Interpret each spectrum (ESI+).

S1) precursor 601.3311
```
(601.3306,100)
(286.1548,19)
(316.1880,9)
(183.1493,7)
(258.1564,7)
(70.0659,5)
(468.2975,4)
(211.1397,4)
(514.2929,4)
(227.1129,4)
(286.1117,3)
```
Ion C25H45N8O9+, likely [M+H]+ of C25H44N8O9; structure open. Likely class: Polypeptides. (p = 0.95). Retention 2.1 min.
Peak assignments: 601.3306 C25H45N8O9+ precursor | 468.2975 C24H36N8O2+• | 286.1548 C16H20N3O2+ | 258.1564 C10H20N5O3+ | 227.1129 C8H19O7+ | 211.1397 C6H19N4O4+ | 183.1493 C10H19N2O+ | 70.0659 C4H8N+

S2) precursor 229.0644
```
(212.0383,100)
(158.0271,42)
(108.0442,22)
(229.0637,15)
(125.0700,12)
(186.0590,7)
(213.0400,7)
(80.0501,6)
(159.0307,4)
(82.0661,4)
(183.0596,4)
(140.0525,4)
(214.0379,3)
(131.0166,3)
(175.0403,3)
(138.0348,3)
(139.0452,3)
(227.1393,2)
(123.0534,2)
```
Ion C9H13N2O3S+, likely [M+H]+ of C9H12N2O3S; structure open. (p = 0.92). Retention 2.4 min.
Peak assignments: 229.0637 C9H13N2O3S+ precursor | 212.0383 C9H10NO3S+ loss of NH3 | 186.0590 C8H12NO2S+ loss of HNCO | 183.0596 C8H11N2OS+ loss of CH2O2 | 158.0271 C6H8NO2S+ loss of C3H5NO | 140.0525 C7H10NS+ loss of C2H3NO3 | 108.0442 C6H6NO+ | 82.0661 C5H8N+ | 80.0501 C5H6N+

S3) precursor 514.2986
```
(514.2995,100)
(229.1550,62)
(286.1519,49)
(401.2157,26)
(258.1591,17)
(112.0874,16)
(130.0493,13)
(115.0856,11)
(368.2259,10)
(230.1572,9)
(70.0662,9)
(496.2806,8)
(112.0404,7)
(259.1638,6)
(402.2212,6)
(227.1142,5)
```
Ion C22H40N7O7+, likely [M+H]+ of C22H39N7O7; structure open. (p = 0.98). Retention 2.6 min.
Peak assignments: 514.2995 C22H40N7O7+ precursor | 401.2157 C16H29N6O6+ | 368.2259 C12H30N7O6+ | 286.1519 C11H20N5O4+ | 258.1591 C13H18N6+• | 229.1550 C11H21N2O3+ | 227.1142 C9H15N4O3+ | 130.0493 C5H8NO3+ | 112.0874 C5H10N3+ | 112.0404 C5H6NO2+ | 70.0662 C4H8N+

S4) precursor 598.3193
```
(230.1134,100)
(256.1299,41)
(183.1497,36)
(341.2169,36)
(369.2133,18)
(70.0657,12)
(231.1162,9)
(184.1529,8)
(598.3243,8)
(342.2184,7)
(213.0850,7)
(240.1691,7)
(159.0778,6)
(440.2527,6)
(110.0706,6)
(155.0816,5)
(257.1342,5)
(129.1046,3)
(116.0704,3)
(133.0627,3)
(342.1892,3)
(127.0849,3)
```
Ion C26H44N7O9+, likely [M+H]+ of C26H43N7O9; structure open. (p = 0.97). Retention 2.8 min.
Peak assignments: 598.3243 C26H44N7O9+ precursor | 341.2169 C15H33O8+ | 230.1134 C9H16N3O4+ | 183.1497 C10H19N2O+ | 155.0816 C7H11N2O2+ | 110.0706 C5H8N3+ | 70.0657 C4H8N+
Chance of each structure for C26H43N7O9 [M+H]+: CCC(C)C(NC(=O)C1CCCN1C(=O)CNC(=O)C(N)C(C)O)C(=O)N1CCCC1C(=O)NC(CC(N)=O)C(=O)O (in silico): 15% | other: 85%

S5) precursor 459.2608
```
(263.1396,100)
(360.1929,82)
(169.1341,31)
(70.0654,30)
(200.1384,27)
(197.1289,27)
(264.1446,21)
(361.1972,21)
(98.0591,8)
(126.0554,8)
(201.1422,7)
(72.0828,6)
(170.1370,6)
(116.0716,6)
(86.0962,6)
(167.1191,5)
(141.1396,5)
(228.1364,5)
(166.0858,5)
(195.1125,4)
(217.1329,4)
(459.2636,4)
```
Ion C24H35N4O5+, likely [M+H]+ of C24H34N4O5; structure open. Likely class: Polypeptides. (p = 0.91). Retention 3.3 min.
Peak assignments: 459.2636 C24H35N4O5+ precursor | 360.1929 C19H26N3O4+ loss of C5H9NO | 263.1396 C14H19N2O3+ | 197.1289 C10H17N2O2+ | 195.1125 C10H15N2O2+ | 169.1341 C9H17N2O+ | 167.1191 C9H15N2O+ | 166.0858 C9H12NO2+ | 141.1396 C8H17N2+ | 126.0554 C6H8NO2+ | 116.0716 C5H10NO2+ | 86.0962 C5H12N+ | 70.0654 C4H8N+
Chance of each structure for C24H34N4O5 [M+H]+: CC(C)C(N)C(=O)N1CCCC1C(=O)N1CCCC1C(=O)NC(Cc1ccccc1)C(=O)O (in silico): 19% | other: 81%

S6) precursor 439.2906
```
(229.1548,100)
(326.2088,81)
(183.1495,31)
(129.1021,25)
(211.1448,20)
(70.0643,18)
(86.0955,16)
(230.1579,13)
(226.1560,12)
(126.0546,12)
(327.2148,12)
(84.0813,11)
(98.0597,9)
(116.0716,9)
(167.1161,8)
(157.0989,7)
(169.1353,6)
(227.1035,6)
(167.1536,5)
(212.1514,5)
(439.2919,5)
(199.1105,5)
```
Ion C22H39N4O5+, likely [M+H]+ of C22H38N4O5; structure open. (p = 0.97). Retention 3.3 min.
Peak assignments: 439.2919 C22H39N4O5+ precursor | 326.2088 C16H28N3O4+ | 229.1548 C11H21N2O3+ | 227.1035 C10H15N2O4+ | 226.1560 C11H20N3O2+ | 211.1448 C11H19N2O2+ | 183.1495 C10H19N2O+ | 167.1536 C10H19N2+ | 129.1021 C6H13N2O+ | 126.0546 C6H8NO2+ | 116.0716 C5H10NO2+ | 98.0597 C5H8NO+ | 84.0813 C5H10N+ | 70.0643 C4H8N+

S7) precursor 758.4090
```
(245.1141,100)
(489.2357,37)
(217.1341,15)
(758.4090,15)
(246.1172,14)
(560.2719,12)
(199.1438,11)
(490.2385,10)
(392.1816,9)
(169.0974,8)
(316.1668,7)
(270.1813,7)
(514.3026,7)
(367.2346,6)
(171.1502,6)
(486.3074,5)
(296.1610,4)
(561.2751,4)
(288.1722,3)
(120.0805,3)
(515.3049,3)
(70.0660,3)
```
Ion C37H56N7O10+, likely [M+H]+ of C37H55N7O10; structure open. (p = 0.97). Retention 3.4 min.
Peak assignments: 758.4090 C37H56N7O10+ precursor | 560.2719 C27H38N5O8+ | 489.2357 C24H33N4O7+ | 392.1816 C19H26N3O6+ | 316.1668 C17H22N3O3+ | 270.1813 C13H24N3O3+ | 217.1341 C13H17N2O+ | 199.1438 C10H19N2O2+ | 171.1502 C9H19N2O+ | 169.0974 C8H13N2O2+
Chance of each structure for C37H55N7O10 [M+H]+: CC(NC(=O)C(NC(=O)C(N)C(C)C)C(C)C)C(=O)N1CCCC1C(=O)NC(Cc1ccccc1)C(=O)N1CCCC1C(=O)NC(CCC(=O)O)C(=O)O (in silico): 12% | other: 88%

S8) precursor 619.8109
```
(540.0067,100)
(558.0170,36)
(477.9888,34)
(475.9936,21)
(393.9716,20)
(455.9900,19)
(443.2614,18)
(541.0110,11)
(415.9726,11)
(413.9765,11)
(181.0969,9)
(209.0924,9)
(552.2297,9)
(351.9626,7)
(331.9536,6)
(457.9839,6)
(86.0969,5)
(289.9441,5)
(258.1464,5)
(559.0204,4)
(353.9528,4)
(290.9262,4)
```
Unassigned. Retention 3.5 min.

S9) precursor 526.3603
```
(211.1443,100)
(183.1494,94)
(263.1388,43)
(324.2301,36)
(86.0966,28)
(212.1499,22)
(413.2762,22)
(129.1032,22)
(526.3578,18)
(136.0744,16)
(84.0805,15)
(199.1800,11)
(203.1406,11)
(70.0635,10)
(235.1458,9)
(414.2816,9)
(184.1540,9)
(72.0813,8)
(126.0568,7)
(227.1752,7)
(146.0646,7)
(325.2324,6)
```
Ion C26H48N5O6+, likely [M+H]+ of C26H47N5O6; structure open. Likely class: Polypeptides. (p = 0.98). Retention 3.5 min.
Peak assignments: 526.3578 C26H48N5O6+ precursor | 413.2762 C20H37N4O5+ | 263.1388 C14H19N2O3+ | 227.1752 C12H23N2O2+ | 211.1443 C11H19N2O2+ | 199.1800 C11H23N2O+ | 183.1494 C10H19N2O+ | 136.0744 C6H8N4+• | 129.1032 C6H13N2O+ | 86.0966 C5H12N+ | 84.0805 C5H10N+ | 72.0813 C4H10N+

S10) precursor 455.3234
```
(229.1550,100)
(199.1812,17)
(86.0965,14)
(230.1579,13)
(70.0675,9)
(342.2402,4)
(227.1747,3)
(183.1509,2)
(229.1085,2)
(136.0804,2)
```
Ion C23H43N4O5+, likely [M+H]+ of C23H42N4O5; structure open. Likely class: Polypeptides. (p = 0.99). Retention 3.7 min.
Peak assignments: 229.1550 C11H21N2O3+ | 199.1812 C11H23N2O+ | 86.0965 C5H12N+

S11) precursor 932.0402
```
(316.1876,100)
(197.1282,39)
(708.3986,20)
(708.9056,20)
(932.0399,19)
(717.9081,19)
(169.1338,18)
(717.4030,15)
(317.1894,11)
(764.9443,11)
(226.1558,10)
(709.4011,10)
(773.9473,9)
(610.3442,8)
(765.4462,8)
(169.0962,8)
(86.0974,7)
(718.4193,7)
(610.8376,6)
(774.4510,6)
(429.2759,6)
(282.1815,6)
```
No annotation. Retention 3.7 min.

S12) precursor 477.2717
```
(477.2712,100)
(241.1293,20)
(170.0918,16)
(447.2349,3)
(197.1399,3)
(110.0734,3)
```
Unassigned. Retention 3.8 min.

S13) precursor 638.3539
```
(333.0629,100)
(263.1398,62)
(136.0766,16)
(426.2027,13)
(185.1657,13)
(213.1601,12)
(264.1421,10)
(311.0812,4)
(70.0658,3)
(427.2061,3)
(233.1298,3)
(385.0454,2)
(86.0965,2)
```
Ion C34H48N5O7+, likely [M+H]+ of C34H47N5O7; structure open. (p = 0.97). Retention 4.0 min.
Peak assignments: 426.2027 C23H28N3O5+ | 333.0629 C17H9N4O4+ | 311.0812 C20H11N2O2+ | 263.1398 C14H19N2O3+ | 213.1601 C11H21N2O2+ | 185.1657 C10H21N2O+ | 136.0766 C8H10NO+

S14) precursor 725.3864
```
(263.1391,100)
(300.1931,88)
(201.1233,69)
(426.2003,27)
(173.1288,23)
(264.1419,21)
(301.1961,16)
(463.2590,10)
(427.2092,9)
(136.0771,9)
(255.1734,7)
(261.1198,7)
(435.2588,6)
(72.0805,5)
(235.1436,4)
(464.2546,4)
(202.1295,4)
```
Ion C37H53N6O9+, likely [M+H]+ of C37H52N6O9; structure open. Likely class: Carboxylic acids and derivatives. (p = 0.98). Retention 4.0 min.
Peak assignments: 463.2590 C28H35N2O4+ | 300.1931 C14H26N3O4+ | 263.1391 C14H19N2O3+ | 261.1198 C9H17N4O5+ | 201.1233 C9H17N2O3+ | 173.1288 C8H17N2O2+ | 72.0805 C4H10N+
Chance of each structure for C37H52N6O9 [M+H]+: CC(C)CC(NC(=O)C(N)CO)C(=O)NC(C(=O)NC(Cc1ccc(O)cc1)C(=O)N1CCCC1C(=O)NC(Cc1ccccc1)C(=O)O)C(C)C (in silico): 10% | other: 90%

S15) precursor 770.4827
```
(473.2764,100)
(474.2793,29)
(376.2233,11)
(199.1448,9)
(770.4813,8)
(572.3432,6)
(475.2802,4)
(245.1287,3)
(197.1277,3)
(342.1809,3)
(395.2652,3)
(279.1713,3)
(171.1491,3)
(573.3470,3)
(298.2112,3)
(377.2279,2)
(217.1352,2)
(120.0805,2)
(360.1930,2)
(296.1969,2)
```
Ion C40H64N7O8+, likely [M+H]+ of C40H63N7O8; structure open. (p = 0.96). Retention 4.3 min.
Peak assignments: 770.4813 C40H64N7O8+ precursor | 473.2764 C25H37N4O5+ | 376.2233 C20H30N3O4+ | 199.1448 C10H19N2O2+
Chance of each structure for C40H63N7O8 [M+H]+: CC(C)CC(NC(=O)C(Cc1ccccc1)NC(=O)C1CCCN1C(=O)C1CCCN1C(=O)C(NC(=O)C(NC(=O)C(N)C(C)C)C(C)C)C(C)C)C(=O)O (in silico): 15% | other: 85%

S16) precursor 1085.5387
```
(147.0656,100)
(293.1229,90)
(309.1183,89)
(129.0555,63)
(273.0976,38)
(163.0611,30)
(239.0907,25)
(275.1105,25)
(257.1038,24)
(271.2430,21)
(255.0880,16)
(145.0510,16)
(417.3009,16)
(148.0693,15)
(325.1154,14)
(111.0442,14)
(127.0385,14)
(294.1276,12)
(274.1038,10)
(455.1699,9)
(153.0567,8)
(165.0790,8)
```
[M+H]+ of C50H84O25. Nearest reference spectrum Capsianoside ii, C=CC(C)(CCC=C(C)CCC=C(C)CCC=C(C)COC1OC(C)C(O)C(OC2OC(COC3OC(C)C(O)C(O)C3O)C(O)C(O)C2O)C1O)OC1OC(CO)C(O)C(O)C1OC1OC(CO)C(O)C(O)C1O; the fit is partial, so an isomer is as likely. Retention 4.5 min.
Peak assignments: 455.1699 C25H27O8+ | 417.3009 C26H41O4+ | 309.1183 C12H21O9+ | 293.1229 C12H21O8+ | 273.0976 C12H17O7+ | 271.2430 C20H31+ | 163.0611 C6H11O5+ | 147.0656 C6H11O4+ | 129.0555 C6H9O3+ | 127.0385 C6H7O3+ | 111.0442 C6H7O2+

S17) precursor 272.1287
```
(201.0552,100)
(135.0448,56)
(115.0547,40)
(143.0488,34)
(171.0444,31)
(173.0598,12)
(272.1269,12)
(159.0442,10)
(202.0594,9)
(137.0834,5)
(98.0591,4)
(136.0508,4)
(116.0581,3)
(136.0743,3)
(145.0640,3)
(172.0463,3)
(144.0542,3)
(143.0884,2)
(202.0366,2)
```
Neutral formula C16H17NO3 ([M+H]+); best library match Piperyline, SMILES O=C(C=CC=Cc1ccc2c(c1)OCO2)N1CCCC1. Retention 5.2 min.
Peak assignments: 272.1269 C16H18NO3+ precursor | 201.0552 C12H9O3+ loss of C4H9N | 173.0598 C11H9O2+ loss of C5H9NO | 171.0444 C11H7O2+ | 159.0442 C10H7O2+ | 143.0488 C10H7O+ | 135.0448 C8H7O2+ | 115.0547 C9H7+

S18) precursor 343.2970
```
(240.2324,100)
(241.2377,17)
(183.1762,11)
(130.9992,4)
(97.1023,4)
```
Ion formula C19H39N2O3+; adduct and structure open. (p = 1.00). Retention 5.3 min.
Peak assignments: 240.2324 C15H30NO+

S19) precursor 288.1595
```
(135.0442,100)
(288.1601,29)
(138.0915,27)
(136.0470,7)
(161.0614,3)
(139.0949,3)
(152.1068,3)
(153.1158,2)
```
C17H21NO3, seen as [M+H]+. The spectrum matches Piperanine, O=C(C=CCCc1ccc2c(c1)OCO2)N1CCCCC1 (MSI level 2). Regioisomers cannot be ruled out by MS2. Retention 5.5 min.
Peak assignments: 288.1601 C17H22NO3+ precursor | 152.1068 C9H14NO+ | 138.0915 C8H12NO+ | 135.0442 C8H7O2+ methylenedioxybenzyl or methoxybenzoyl

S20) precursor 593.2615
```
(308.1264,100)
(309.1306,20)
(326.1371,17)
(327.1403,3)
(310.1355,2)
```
Ion formula C34H38N2NaO6+; adduct and structure open. (p = 0.96). Retention 5.6 min.
Peak assignments: 326.1371 C17H21NNaO4+ | 308.1264 C17H19NNaO3+

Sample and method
Source given for the study: food metagenome
Mass spectrometer: maXis
Preparation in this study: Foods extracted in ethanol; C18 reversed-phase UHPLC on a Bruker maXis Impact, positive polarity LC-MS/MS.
This injection: extract: ethanol; dose: 10x dilution; material: food; method: C18 RP-UHPLC, positive mode, maXis Impact
Data set: FOOD Project - Plate 1
